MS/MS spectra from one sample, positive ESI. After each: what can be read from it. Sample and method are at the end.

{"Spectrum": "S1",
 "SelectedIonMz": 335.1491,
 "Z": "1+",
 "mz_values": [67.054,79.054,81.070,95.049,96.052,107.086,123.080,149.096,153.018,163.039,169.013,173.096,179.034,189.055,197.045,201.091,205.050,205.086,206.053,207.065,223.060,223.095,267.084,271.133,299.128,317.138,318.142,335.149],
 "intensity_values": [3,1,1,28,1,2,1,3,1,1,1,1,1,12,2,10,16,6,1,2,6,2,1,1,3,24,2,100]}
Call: Composition C18H23O6+; not identified further. Confidence 0.99. Retention 225 s.
Peak formulas, by exact mass: 67.054: C5H7+; 79.054: C6H7+; 95.049: C6H7O+; 107.086: C8H11+; 123.080: C8H11O+; 149.096: C10H13O+; 169.013: C7H5O5+; 179.034: C9H7O4+; 189.055: C11H9O3+; 197.045: C9H9O5+; 201.091: C13H13O2+; 205.050: C11H9O4+; 205.086: C12H13O3+; 207.065: C11H11O4+; 223.060: C11H11O5+; 299.128: C18H19O4+; 317.138: C18H21O5+; 335.149: C18H23O6+ precursor

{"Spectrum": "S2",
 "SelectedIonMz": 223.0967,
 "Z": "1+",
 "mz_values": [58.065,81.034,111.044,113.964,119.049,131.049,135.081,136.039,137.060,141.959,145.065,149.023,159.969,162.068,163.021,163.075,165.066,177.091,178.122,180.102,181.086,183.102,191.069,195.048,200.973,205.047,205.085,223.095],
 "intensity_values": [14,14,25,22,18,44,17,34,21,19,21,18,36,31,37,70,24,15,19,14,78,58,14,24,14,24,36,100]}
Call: Composition C12H15O4+; not identified further. Confidence 0.99. Retention 224 s.
Peak formulas, by exact mass: 81.034: C5H5O+; 111.044: C6H7O2+; 119.049: C8H7O+; 131.049: C9H7O+; 135.081: C9H11O+; 137.060: C8H9O2+; 145.065: C10H9O+; 149.023: C8H5O3+; 162.068: C10H10O2+•; 163.075: C10H11O2+; 177.091: C11H13O2+; 181.086: C10H13O3+; 205.085: C12H13O3+; 223.095: C12H15O4+ precursor

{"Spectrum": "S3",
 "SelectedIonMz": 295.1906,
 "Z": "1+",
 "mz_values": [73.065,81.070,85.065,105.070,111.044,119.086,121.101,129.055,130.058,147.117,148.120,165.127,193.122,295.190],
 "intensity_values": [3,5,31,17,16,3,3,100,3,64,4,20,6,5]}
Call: Composition C17H27O4+; not identified further. Confidence 0.99. Retention 226 s.
Peak formulas, by exact mass: 81.070: C6H9+; 85.065: C5H9O+; 105.070: C8H9+; 111.044: C6H7O2+; 129.055: C6H9O3+; 147.117: C11H15+; 165.127: C11H17O+; 193.122: C12H17O2+; 295.190: C17H27O4+ precursor

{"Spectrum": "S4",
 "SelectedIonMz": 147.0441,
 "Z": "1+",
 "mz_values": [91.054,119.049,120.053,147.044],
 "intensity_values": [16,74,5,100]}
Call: Composition C9H7O2+; not identified further. Confidence 1.00. Retention 229 s.
Peak formulas, by exact mass: 91.054: C7H7+; 119.049: C8H7O+; 147.044: C9H7O2+ precursor

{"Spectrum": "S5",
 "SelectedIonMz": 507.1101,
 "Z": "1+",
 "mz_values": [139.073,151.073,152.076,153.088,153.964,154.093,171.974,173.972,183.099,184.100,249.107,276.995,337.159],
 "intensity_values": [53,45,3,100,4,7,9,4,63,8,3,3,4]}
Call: No confident match or formula. Retention 214 s.

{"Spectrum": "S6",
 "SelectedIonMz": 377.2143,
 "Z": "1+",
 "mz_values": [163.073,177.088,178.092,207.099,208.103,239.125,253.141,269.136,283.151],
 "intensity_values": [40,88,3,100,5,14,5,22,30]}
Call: [M+H]+ of C14H28N6O6; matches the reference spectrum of COCN(CO)c1nc(N(COC)COC)nc(N(COC)COC)n1. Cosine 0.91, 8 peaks. Retention 230 s.
Peak formulas, by exact mass: 163.073: C6H7N6+; 177.088: C7H9N6+; 207.099: C8H11N6O+; 283.151: C11H19N6O3+

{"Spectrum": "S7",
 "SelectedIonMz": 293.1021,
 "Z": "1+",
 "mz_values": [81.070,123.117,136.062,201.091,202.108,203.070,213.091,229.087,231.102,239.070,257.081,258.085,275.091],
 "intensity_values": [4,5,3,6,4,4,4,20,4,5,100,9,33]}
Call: [M+H]+ of C15H16O6. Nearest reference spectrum Altenuene, c12c(O)cc(OC)cc1C1=CC(O)C(O)CC1(C)OC2=O; the fit is partial, so an isomer is as likely. (Organoheterocyclic compounds > Benzopyrans). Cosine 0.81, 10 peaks. Retention 218 s.
Peak formulas, by exact mass: 201.091: C13H13O2+; 213.091: C14H13O2+; 229.087: C14H13O3+; 231.102: C14H15O3+; 239.070: C15H11O3+; 257.081: C15H13O4+; 275.091: C15H15O5+

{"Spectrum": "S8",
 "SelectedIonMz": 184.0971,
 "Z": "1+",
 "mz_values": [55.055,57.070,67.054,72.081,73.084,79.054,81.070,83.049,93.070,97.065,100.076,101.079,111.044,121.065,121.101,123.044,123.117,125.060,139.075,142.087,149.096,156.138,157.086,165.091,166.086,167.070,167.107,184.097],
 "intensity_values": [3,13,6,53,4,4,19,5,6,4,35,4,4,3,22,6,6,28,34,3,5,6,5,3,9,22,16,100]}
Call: Likely formula C9H13NO3 ([M+H]+, ion C9H14NO3+). Confidence 0.86. Retention 222 s.
Candidates for C9H13NO3 [M+H]+, with the chance of each: 0.25 3-Aipta, CC(=O)C1=C(O)C(C(C)C)NC1=O; 0.09 5-ethyl-3-(1-hydroxyethylidene)piperidine-2,4-dione, CCC1CNC(=O)C(=C(C)O)C1=O; 0.66 other
Peak formulas, by exact mass: 55.055: C4H7+; 57.070: C4H9+; 67.054: C5H7+; 72.081: C4H10N+; 79.054: C6H7+; 81.070: C6H9+; 83.049: C5H7O+; 93.070: C7H9+; 97.065: C6H9O+; 100.076: C5H10NO+; 111.044: C6H7O2+; 121.065: C8H9O+; 123.044: C7H7O2+; 125.060: C7H9O2+; 139.075: C8H11O2+; 142.087: C7H12NO2+; 157.086: C8H13O3+; 166.086: C9H12NO2+; 167.070: C9H11O3+; 184.097: C9H14NO3+ precursor

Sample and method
Instrument: Q Exactive
Method: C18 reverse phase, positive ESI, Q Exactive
Run type: blank
Study: Chemical and Genetic Fungal Diversity
MassIVE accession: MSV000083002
